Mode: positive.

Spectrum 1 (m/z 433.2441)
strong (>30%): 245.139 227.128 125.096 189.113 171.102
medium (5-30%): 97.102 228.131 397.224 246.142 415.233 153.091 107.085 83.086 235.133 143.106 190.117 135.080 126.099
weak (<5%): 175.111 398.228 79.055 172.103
Best ion formula, uncertain: C21H37O9+. Retention 289 s.
Assigned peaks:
- 83.086 C6H11+
- 97.102 C7H13+
- 107.085 C8H11+
- 125.096 C8H13O+
- 135.080 C9H11O+
- 143.106 C8H15O2+
- 153.091 C9H13O2+
- 171.102 C9H15O3+
- 175.111 C12H15O+
- 189.113 C9H17O4+
- 227.128 C12H19O4+
- 235.133 C14H19O3+
- 245.139 C12H21O5+
- 397.224 C21H33O7+ (loss of 2 H2O)
- 415.233 C21H35O8+ (loss of H2O)

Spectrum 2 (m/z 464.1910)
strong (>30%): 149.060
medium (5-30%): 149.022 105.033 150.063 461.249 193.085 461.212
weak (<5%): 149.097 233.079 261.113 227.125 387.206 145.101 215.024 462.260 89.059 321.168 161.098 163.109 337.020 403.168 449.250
Likely formula C23H26O9 ([M+NH4]+, ion C23H30NO9+). Class: Benzene and substituted derivatives. (p = 0.94). Retention 310 s.
Possible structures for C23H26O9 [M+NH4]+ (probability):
- O=C(OCCOCCOC(=O)c1ccccc1C(=O)OCCOCCO)c1ccccc1 (in silico) (0.23)
- something else (0.77)
Assigned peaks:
- 105.033 C7H5O+
- 149.022 C8H5O3+
- 149.060 C9H9O2+
- 149.097 C10H13O+
- 193.085 C11H13O3+
- 233.079 C13H13O4+
- 261.113 C15H17O4+

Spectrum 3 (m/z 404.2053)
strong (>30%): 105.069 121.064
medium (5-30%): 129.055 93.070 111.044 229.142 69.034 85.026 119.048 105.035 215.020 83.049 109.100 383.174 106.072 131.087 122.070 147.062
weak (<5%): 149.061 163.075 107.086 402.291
Likely formula C22H26O6 ([M+NH4]+, ion C22H30NO6+). (p = 0.94). Retention 322 s.
Possible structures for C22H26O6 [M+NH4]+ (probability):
- Cc1ccc(C2OC3COC(c4ccc(C)cc4)OC3C(C(O)CO)O2)cc1 (0.47)
- Cc1ccc(C2OCC(C(O)C(O)C3COC(c4ccc(C)cc4)O3)O2)cc1 (0.09)
- Cc1ccccc1C1OC2COC(c3ccccc3C)OC2C(C(O)CO)O1 (0.04)
- Cc1ccc(C2OCC(C3OC(c4ccc(C)cc4)OC3C(O)CO)O2)cc1 (0.03)
- something else (0.37)
Assigned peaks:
- 69.034 C4H5O+
- 83.049 C5H7O+
- 93.070 C7H9+
- 105.035 C7H5O+
- 105.069 C8H9+
- 107.086 C8H11+
- 109.100 C8H13+
- 111.044 C6H7O2+
- 119.048 C8H7O+
- 121.064 C8H9O+
- 129.055 C6H9O3+
- 131.087 C10H11+
- 149.061 C9H9O2+
- 163.075 C10H11O2+
- 229.142 C12H21O4+

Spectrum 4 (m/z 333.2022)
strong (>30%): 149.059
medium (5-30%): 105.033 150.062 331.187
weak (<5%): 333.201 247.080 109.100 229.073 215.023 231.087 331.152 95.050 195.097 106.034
The ion is C18H30NaO4+. Another ion of the same compound would help confirm this. (p = 0.93). Retention 358 s.

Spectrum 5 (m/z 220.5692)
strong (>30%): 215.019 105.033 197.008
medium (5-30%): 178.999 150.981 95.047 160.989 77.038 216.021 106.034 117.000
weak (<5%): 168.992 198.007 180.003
Unassigned. Retention 397 s.

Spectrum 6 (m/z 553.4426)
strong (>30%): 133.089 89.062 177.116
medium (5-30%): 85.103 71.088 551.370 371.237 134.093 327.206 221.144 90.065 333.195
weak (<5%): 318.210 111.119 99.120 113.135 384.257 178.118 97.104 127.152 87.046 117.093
The ion is C28H61N2O8+. Another ion of the same compound would help confirm this. (p = 0.90). Retention 438 s.
Assigned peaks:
- 85.103 C6H13+
- 113.135 C8H17+
- 327.206 C14H31O8+
- 371.237 C15H35N2O8+
- 384.257 C17H38NO8+

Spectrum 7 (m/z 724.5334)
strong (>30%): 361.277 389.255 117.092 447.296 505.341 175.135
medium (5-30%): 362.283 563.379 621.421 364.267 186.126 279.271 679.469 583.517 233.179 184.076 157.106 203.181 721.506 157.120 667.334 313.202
The ion is C41H75NO7P+. Class: Glycerophospholipids. (p = 0.98). Retention 555 s.
Assigned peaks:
- 117.092 C6H13O2+
- 175.135 C9H19O3+
- 203.181 C15H23+
- 279.271 C19H35O+
- 361.277 C23H37O3+
- 679.469 C39H68O7P+ (loss of C2H7N)

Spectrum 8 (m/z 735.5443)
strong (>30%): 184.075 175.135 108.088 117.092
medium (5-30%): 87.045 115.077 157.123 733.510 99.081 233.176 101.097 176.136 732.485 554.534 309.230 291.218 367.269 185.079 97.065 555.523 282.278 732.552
The ion is C42H76N2O6P+. (p = 0.90). Retention 569 s.
Assigned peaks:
- 87.045 C4H7O2+
- 97.065 C6H9O+
- 99.081 C6H11O+
- 101.097 C6H13O+
- 115.077 C6H11O2+
- 117.092 C6H13O2+
- 157.123 C9H17O2+
- 282.278 C18H36NO+
- 367.269 C17H40N2O4P+
- 554.534 C38H68NO+

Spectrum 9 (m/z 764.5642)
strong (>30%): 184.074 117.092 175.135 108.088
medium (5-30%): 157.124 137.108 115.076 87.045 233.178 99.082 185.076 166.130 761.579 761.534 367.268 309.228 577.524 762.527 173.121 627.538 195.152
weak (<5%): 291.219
Level 3: PC O-36:6 | C44H78NO7P | [M+H]+. Retention 580 s.
Assigned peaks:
- 87.045 C4H7O2+
- 99.082 C6H11O+
- 115.076 C6H11O2+
- 117.092 C6H13O2+
- 157.124 C9H17O2+
- 175.135 C9H19O3+
- 184.074 C5H15NO4P+
- 233.178 C12H25O4+
- 577.524 C37H69O4+
- 627.538 C41H71O4+

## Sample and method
Species: Homo sapiens
Acquired on: maXis
Preparation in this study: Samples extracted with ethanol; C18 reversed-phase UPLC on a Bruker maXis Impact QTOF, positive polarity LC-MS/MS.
Clinical group: healthy late preterm infant
Method: C18 RP-UPLC maXis Impact positive mode
Material: oral cavity swab
